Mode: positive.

{"Id": "F1", "Charge": "1+", "PrecursorMz": 241.1221, "mz": [91.0543,92.0575,105.0700,117.0700,121.0648,137.0597,149.0597,163.0754,181.1013,226.0992,241.1223], "intensity": [100,3,3,3,3,12,4,3,7,3,52], "ion": ["C7H7+","","","","","C8H9O2+","C9H9O2+ loss of C7H8","","C14H13+ loss of C2H4O2","","precursor"]}
Annotation: Composition C16H17O2+; not identified further. Observed at 13.3 min.

{"Id": "F2", "Charge": "1+", "PrecursorMz": 482.4050, "mz": [55.0549,57.0704,59.0497,59.0613,67.0771,69.0699,71.0858,83.0489,85.1013,89.0598,95.0860,116.8411,117.0912,133.0860,162.2131,177.1123,215.9388,227.2003,273.1307,283.1746,447.3493,465.3781], "intensity": [2,47,13,2,2,2,52,4,38,100,3,2,3,66,2,18,3,4,3,23,4,17], "ion": ["","C4H9+","C3H7O+","","","","C5H11+","","C6H13+","","","","","","","","","","","C12H27O7+","","C25H53O7+ loss of NH3"]}
Annotation: Ion C25H56NO7+, likely [M+NH4]+ of C25H52O7; structure open. Class: Organooxygen compounds. Observed at 13.3 min.
Candidates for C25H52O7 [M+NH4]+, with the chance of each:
  CCCCCCCCCCCCCOCCOCCOCCOCCOCCOCCO (0.30)
  CC(C)CCCCCCCCCCOCCOCCOCCOCCOCCOCCO (0.11)
  other (0.59)

{"Id": "F3", "Charge": "1+", "PrecursorMz": 389.1748, "mz": [149.0230,261.0906,315.1000,333.1120,334.1140,389.1751], "intensity": [4,4,2,80,9,100], "ion": ["C8H5O3+","C18H13O2+","","C21H17O4+ loss of C4H8","","precursor"]}
Annotation: Composition C25H25O4+; not identified further. Another ion of the same compound would help confirm this. Observed at 13.4 min.

{"Id": "F4", "Charge": "1+", "PrecursorMz": 321.2420, "mz": [67.0549,69.0701,71.0860,79.0547,81.0337,81.0704,91.0543,93.0704,95.0490,99.0808,105.0703,107.0860,119.0856,133.1012,143.0863,145.1017,151.1116,161.0962,171.1176,179.1069,189.1289,303.2320], "intensity": [22,27,25,19,25,22,39,19,37,18,22,14,49,100,17,16,76,64,19,57,13,34], "ion": ["C5H7+","C5H9+","C5H11+","C6H7+","C5H5O+","C6H9+","C7H7+","C7H9+","C6H7O+","C6H11O+","C8H9+","C8H11+","C9H11+","C10H13+","C11H11+","C11H13+","C10H15O+","C11H13O+","C13H15+","C11H15O2+","","C20H31O2+ loss of H2O"]}
Annotation: Composition C20H33O3+; not identified further. Possibly formed in the source. Observed at 13.4 min.

{"Id": "F5", "Charge": "1+", "PrecursorMz": 251.0693, "mz": [55.0184,59.0495,141.0698,152.0623,155.0491,165.0701,166.0772,167.0857,168.0891,169.0647,176.0622,177.0698,178.0768,181.0649,195.0806,197.0597,198.0632,203.9385,205.0645,223.0755,224.0788,251.0702], "intensity": [1,1,2,4,1,4,2,16,1,1,1,4,2,1,9,19,1,1,2,19,2,100], "ion": ["","","","C12H8+•","C11H7O+ loss of C5H4O2","C13H9+ loss of C3H2O3","C13H10+•","C13H11+ loss of C3O3","","","","C14H9+ loss of C2H2O3","","C13H9O+ loss of C3H2O2","C14H11O+ loss of C2O2","C13H9O2+ loss of C3H2O","","","C15H9O+ loss of CH2O2","C15H11O2+ loss of CO","","precursor"]}
Annotation: Composition C16H11O3+; not identified further. Observed at 13.4 min.

{"Id": "F6", "Charge": "1+", "PrecursorMz": 362.3058, "mz": [69.0702,81.0702,84.0808,86.0965,90.9766,93.0701,95.0857,107.0856,112.0757,121.1011,154.1229,344.2952,345.2983], "intensity": [9,4,4,18,3,3,4,3,26,5,3,100,14], "ion": ["C5H9+","","C5H10N+","C5H12N+","","","C7H11+","","C6H10NO+","C9H13+","","C23H38NO+ loss of H2O",""]}
Annotation: Composition C23H40NO2+; not identified further. Observed at 13.4 min.

{"Id": "F7", "Charge": "1+", "PrecursorMz": 333.2422, "mz": [57.0704,69.0702,81.0701,86.0966,91.0542,112.0757,175.1116,177.0907,193.1224,203.1067,205.1223,219.1382,220.1688,231.1371,245.1537,247.1693,248.1737,259.1691,261.1851,265.1793,315.2317,333.2412], "intensity": [5,100,8,5,5,5,5,5,29,33,9,11,4,4,5,49,6,34,12,5,25,4], "ion": ["C4H9+","C5H9+","C6H9+","","C7H7+","","C12H15O+","C11H13O2+","C12H17O2+","C13H15O2+","C13H17O2+","C14H19O2+","","","C16H21O2+ loss of C5H12O","C16H23O2+ loss of C5H10O","","C17H23O2+ loss of C4H10O","C17H25O2+ loss of C4H8O","C16H25O3+ loss of C5H8","C21H31O2+ loss of H2O","precursor"]}
Annotation: Composition C21H33O3+; not identified further. Observed at 13.4 min.

{"Id": "F8", "Charge": "1+", "PrecursorMz": 259.1690, "mz": [69.0702,83.0495,119.0856,121.0647,147.0804,147.1167,157.1014,160.0886,161.0599,161.0963,175.0755,175.1119,185.0965,188.0833,189.1271,203.1067,204.1104,217.1224,259.1691], "intensity": [2,3,2,3,2,3,6,3,6,4,3,24,4,20,3,100,7,2,16], "ion": ["","","","","","","C12H13+","","C10H9O2+ loss of C7H14","C11H13O+ loss of C6H10O","","C12H15O+ loss of C5H8O","","C12H12O2+•","","C13H15O2+ loss of C4H8","","","precursor"]}
Annotation: Composition C17H23O2+; not identified further. Observed at 13.5 min.

{"Id": "F9", "Charge": "1+", "PrecursorMz": 271.2257, "mz": [55.0548,57.0704,67.0546,69.0702,71.0859,81.0701,83.0858,85.1014,95.0856,97.1013,109.1011,111.1168,113.0961,123.1168,133.1013,147.1174,151.1118,154.9850,203.1797,221.1903,239.2016,257.2111], "intensity": [8,8,11,21,10,22,19,9,100,25,15,12,15,17,13,14,12,11,24,17,8,13], "ion": ["C4H7+","C4H9+","C5H7+","C5H9+","C5H11+","C6H9+","C6H11+","C6H13+","C7H11+","C7H13+","C8H13+","C8H15+","C7H13O+","C9H15+","C10H13+","C11H15+","","","C15H23+ loss of CH8O3","C15H25O+ loss of CH6O2","C15H27O2+ loss of CH4O","C15H29O3+ loss of CH2"]}
Annotation: Ion C16H31O3+, likely [M+H]+ of C16H30O3; structure open. Observed at 13.5 min.

{"Id": "F10", "Charge": "1+", "PrecursorMz": 331.2266, "mz": [67.0545,69.0702,71.0858,91.0544,109.0649,139.0386,143.0850,147.0805,161.0964,165.0914,171.0809,175.0753,189.0912,193.0862,193.1225,217.1594,235.1694,240.2689,245.1531,263.1640,264.1685,308.8690], "intensity": [2,28,3,6,3,2,2,9,6,7,3,11,38,14,2,6,2,2,17,100,14,2], "ion": ["","C5H9+","","C7H7+","","","","C10H11O+","C11H13O+","C10H13O2+","","C11H11O2+","C12H13O2+","C11H13O3+","","C15H21O+","","","C16H21O2+ loss of C5H10O","C16H23O3+ loss of C5H8","",""]}
Annotation: Composition C21H31O3+; not identified further. Observed at 13.6 min.

{"Id": "F11", "Charge": "1+", "PrecursorMz": 438.3803, "mz": [57.0704,69.0702,71.0858,85.1014,89.0598,99.1170,133.0860,151.0974,177.1122,227.2006,239.1491,297.0401,313.0375,315.0500,325.0705,326.0744,382.1365,421.3512], "intensity": [40,3,42,31,100,4,69,4,14,3,39,5,3,4,9,21,5,23], "ion": ["C4H9+","","C5H11+","C6H13+","","","","","","","C10H23O6+","","","","","","","C23H49O6+ loss of NH3"]}
Annotation: Ion C23H52NO6+, likely [M+NH4]+ of C23H48O6; structure open. Class: Organooxygen compounds. Observed at 13.6 min.
Candidates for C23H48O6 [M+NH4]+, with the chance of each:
  2-[2-[2-[2-(2-tridecoxyethoxy)ethoxy]ethoxy]ethoxy]ethanol, CCCCCCCCCCCCCOCCOCCOCCOCCOCCO (0.30)
  other (0.70)

{"Id": "F12", "Charge": "1+", "PrecursorMz": 341.1752, "mz": [91.0541,189.0547,237.0910,267.1014,268.1046,285.1116,323.1639,324.1673], "intensity": [8,2,2,100,10,9,24,3], "ion": ["C7H7+ benzyl/tropylium","C11H9O3+","C16H13O2+","C17H15O3+ loss of C4H10O","","C17H17O4+ loss of C4H8","C21H23O3+ loss of H2O",""]}
Annotation: [M+H]+ of 2-hydroxy-4-methoxy-3-(3-methylbut-2-enyl)-6-(2-phenylethyl)benzoic acid (C21H24O4); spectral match. COc1cc(CCc2ccccc2)c(C(=O)O)c(O)c1CC=C(C)C. Belongs to Phenylpropanoids and polyketides > Stilbenes. Observed at 13.6 min.

{"Id": "F13", "Charge": "1+", "PrecursorMz": 336.3118, "mz": [57.0703,71.0858,73.0652,85.1013,86.0965,89.0598,90.0633,97.1015,107.0703,133.0859,151.0966,191.0698,233.0808,251.0911,319.2838], "intensity": [29,26,3,19,24,100,3,3,6,27,58,7,55,5,19], "ion": ["C4H9+","C5H11+","","C6H13+","","","","","C4H11O3+","","C6H15O4+","","","","C18H39O4+ loss of NH3"]}
Annotation: Composition C18H42NO4+; not identified further. Class: Organooxygen compounds. Observed at 13.6 min.

{"Id": "F14", "Charge": "1+", "PrecursorMz": 267.1012, "mz": [91.0543,92.0576,105.0335,166.0778,179.0856,181.1011,189.0547,191.0855,194.0727,207.0811,209.0963,219.0804,237.0910,239.1067,267.1013], "intensity": [100,4,2,4,6,5,12,4,4,2,5,3,7,5,48], "ion": ["C7H7+","","","","C14H11+ loss of C3H4O3","C14H13+ loss of C3H2O3","C11H9O3+ loss of C6H6","C15H11+ loss of C2H4O3","","","C15H13O+ loss of C2H2O2","","C16H13O2+ loss of CH2O","C16H15O2+ loss of CO","precursor"]}
Annotation: Composition C17H15O3+; not identified further. Observed at 13.7 min.

{"Id": "F15", "Charge": "1+", "PrecursorMz": 323.1639, "mz": [91.0542,189.0546,237.0910,239.1067,267.1013,268.1046,323.1639], "intensity": [17,5,4,3,100,8,57], "ion": ["C7H7+","C11H9O3+","","","C17H15O3+ loss of C4H8","","precursor"]}
Annotation: Composition C21H23O3+; not identified further. Observed at 13.7 min.

{"Id": "F16", "Charge": "1+", "PrecursorMz": 285.1115, "mz": [91.0542,179.0856,181.1011,189.0546,209.0960,237.0911,239.1068,267.1014,268.1047,285.1115], "intensity": [47,3,3,8,4,6,5,100,8,4], "ion": ["C7H7+","","","C11H9O3+ loss of C6H8O","","C16H13O2+ loss of CH4O2","C16H15O2+ loss of CH2O2","C17H15O3+ loss of H2O","","precursor"]}
Annotation: Composition C17H17O4+; not identified further. Observed at 13.7 min.

{"Id": "F17", "Charge": "1+", "PrecursorMz": 249.2211, "mz": [55.0547,57.0704,67.0546,69.0702,79.0544,81.0337,81.0700,83.0493,83.0856,91.0543,93.0699,95.0491,95.0855,105.0699,107.0855,109.1012,119.0856,121.1012,123.0804,133.1012,137.0961,249.2211], "intensity": [28,16,32,29,22,100,36,27,19,26,27,12,33,12,13,15,23,12,12,17,10,32], "ion": ["C4H7+","C4H9+","C5H7+","C5H9+","C6H7+","C5H5O+","C6H9+","C5H7O+","C6H11+","C7H7+","C7H9+","C6H7O+","C7H11+","C8H9+","C8H11+","C8H13+","C9H11+","C9H13+","C8H11O+","C10H13+","C9H13O+","precursor"]}
Annotation: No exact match. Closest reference: FA 18:1 ([M+H-H2O]+ 265.2526), shifted by -16.0313 (-CH4). That gives C17H29O+. Treat the relationship as a lead only. Observed at 13.7 min.

{"Id": "F18", "Charge": "1+", "PrecursorMz": 395.2221, "mz": [69.0703,89.0598,91.0542,175.0393,225.0912,227.1068,235.0758,253.0859,254.0894,267.1014,271.0962,377.2114,378.2150], "intensity": [3,3,16,3,4,3,2,100,8,4,6,51,7], "ion": ["","","C7H7+","","","","","C16H13O3+","","","C16H15O4+","C25H29O3+ loss of H2O",""]}
Annotation: Composition C25H31O4+; not identified further. Class: Stilbenes. Observed at 13.7 min.

{"Id": "F19", "Charge": "1+", "PrecursorMz": 377.2114, "mz": [69.0702,91.0542,175.0391,225.0914,235.0753,253.0859,254.0892,255.1019,271.0961,377.2116], "intensity": [2,19,6,5,4,100,9,2,3,37], "ion": ["","C7H7+","C10H7O3+","C15H13O2+","","C16H13O3+","","","","precursor"]}
Annotation: Composition C25H29O3+; not identified further. Observed at 13.7 min.
Candidates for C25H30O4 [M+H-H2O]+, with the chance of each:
  CC(C)=CCCC(C)=CCc1c(O)cc(CCc2ccccc2)c(C(=O)O)c1O (0.25)
  other (0.75)

{"Id": "F20", "Charge": "1+", "PrecursorMz": 334.3094, "mz": [55.0547,57.0704,67.0546,69.0703,71.0859,74.0967,81.0701,83.0858,85.1012,89.0595,93.0698,95.0855,97.1012,107.0856,109.1014,111.1171,121.1010,123.1170,135.1171,137.1324,304.7128,334.3098], "intensity": [11,78,25,33,9,29,68,36,6,6,9,66,28,17,41,5,8,27,11,7,5,100], "ion": ["C4H7+","C4H9+","C5H7+","C5H9+","C5H11+","C4H12N+","C6H9+","C6H11+","C6H13+","","C7H9+","C7H11+","C7H13+","C8H11+","C8H13+","C8H15+","C9H13+","C9H15+","C10H15+","C10H17+","","precursor"]}
Annotation: Composition C22H40NO+; not identified further. Class: Fatty Acyls. Observed at 13.7 min.

{"Id": "F21", "Charge": "1+", "PrecursorMz": 362.3056, "mz": [57.0705,67.0545,69.0702,79.0545,81.0699,84.0808,86.0966,93.0701,95.0856,107.0853,109.1015,112.0757,119.0855,121.1014,133.1013,135.1169,140.1073,154.1224,191.1792,344.2951,345.2985], "intensity": [2,4,11,2,3,5,13,3,4,3,2,31,2,6,3,2,3,3,2,100,13], "ion": ["","","C5H9+","","","C5H10N+","C5H12N+","","","","","C6H10NO+","","C9H13+","","","","","","C23H38NO+ loss of H2O",""]}
Annotation: Composition C23H40NO2+; not identified further. Observed at 13.8 min.

{"Id": "F22", "Charge": "1+", "PrecursorMz": 267.2317, "mz": [55.0547,57.0704,67.0547,69.0702,79.0546,81.0337,81.0701,83.0858,87.0441,91.0543,93.0699,95.0856,97.1014,107.0857,109.1014,121.1012,133.1011,135.1169,192.9113,220.9062,249.2213,267.2319], "intensity": [26,13,32,36,16,19,40,25,46,21,19,37,12,15,29,17,12,10,9,37,14,100], "ion": ["C4H7+","C4H9+","C5H7+","C5H9+","C6H7+","C5H5O+","C6H9+","C6H11+","C4H7O2+","C7H7+","C7H9+","C7H11+","C7H13+","C8H11+","C8H13+","C9H13+","C10H13+","C10H15+","","","C17H29O+ loss of H2O","precursor"]}
Annotation: Composition C17H31O2+; not identified further. Observed at 13.8 min.

{"Id": "F23", "Charge": "1+", "PrecursorMz": 391.1911, "mz": [57.0704,71.0858,80.9472,81.9925,86.0965,90.9765,135.0434,149.0235,150.0259,167.0338,184.0974,335.1278,336.1308,391.1892], "intensity": [13,18,2,2,3,2,3,100,2,14,4,12,3,5], "ion": ["C4H9+","C5H11+","","","","","","C8H5O3+","","C8H7O4+","","C21H19O4+ loss of C4H8","","precursor"]}
Annotation: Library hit: Licoflavone B; C25H26O4; [M+H]+; CC(C)=CCc1cc(-c2cc(=O)c3cc(CC=C(C)C)c(O)cc3o2)ccc1O. Compound class: Flavonoids. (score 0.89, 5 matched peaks). Observed at 13.8 min.

{"Id": "F24", "Charge": "1+", "PrecursorMz": 243.1013, "mz": [57.0703,79.0544,81.0700,109.0649,128.9505,135.0442,141.9587,143.0856,153.0547,159.9696,173.0597,177.9563,184.0882,187.1120,189.0543,201.0546,201.0906,202.0576,215.1062,220.9051,225.0914,243.1016], "intensity": [2,1,4,11,1,5,3,1,3,1,2,2,1,1,5,25,5,1,3,1,3,100], "ion": ["C4H9+","C6H7+","C6H9+","C7H9O+","","C8H7O2+","","","C8H9O3+ loss of C7H6","","C11H9O2+ loss of C4H6O","","","","C11H9O3+ loss of C4H6","C12H9O3+ loss of C3H6","C13H13O2+ loss of C2H2O","","C14H15O2+ loss of CO","","C15H13O2+ loss of H2O","precursor"]}
Annotation: Composition C15H15O3+; not identified further. Class: Coumarins and derivatives. Observed at 13.9 min.

{"Id": "F25", "Charge": "1+", "PrecursorMz": 255.1003, "mz": [55.0547,84.9598,93.0698,119.0491,121.0649,122.0684,135.0443,176.9383,189.0546,195.1378,199.0392,204.9332,213.0550,213.0909,213.9236,214.9182,226.9546,231.0652,232.9287,237.0918,250.9387,255.1016], "intensity": [1,5,9,1,50,1,9,2,9,4,13,3,8,1,2,1,1,4,7,2,5,100], "ion": ["","","C7H9+","","C8H9O+","","C8H7O2+","","C11H9O3+ loss of C5H6","","C12H7O3+ loss of C4H8","","C13H9O3+ loss of C3H6","","","","","","","","","precursor"]}
Annotation: Composition C16H15O3+; not identified further. Observed at 13.9 min.

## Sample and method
Mass spectrometer: Q-Exactive plus
Preparation in this study: Standard mixtures injected at 5 or 25 uL on Q-Exactive Plus; MS1 resolution 17K or 35K; data-dependent MS2 TOP4 or TOP8.
Material: NIH standard mixture
Method: MS1 resolution 17K, TOP8
Run type: standard
Dose: concentration level 1
Study: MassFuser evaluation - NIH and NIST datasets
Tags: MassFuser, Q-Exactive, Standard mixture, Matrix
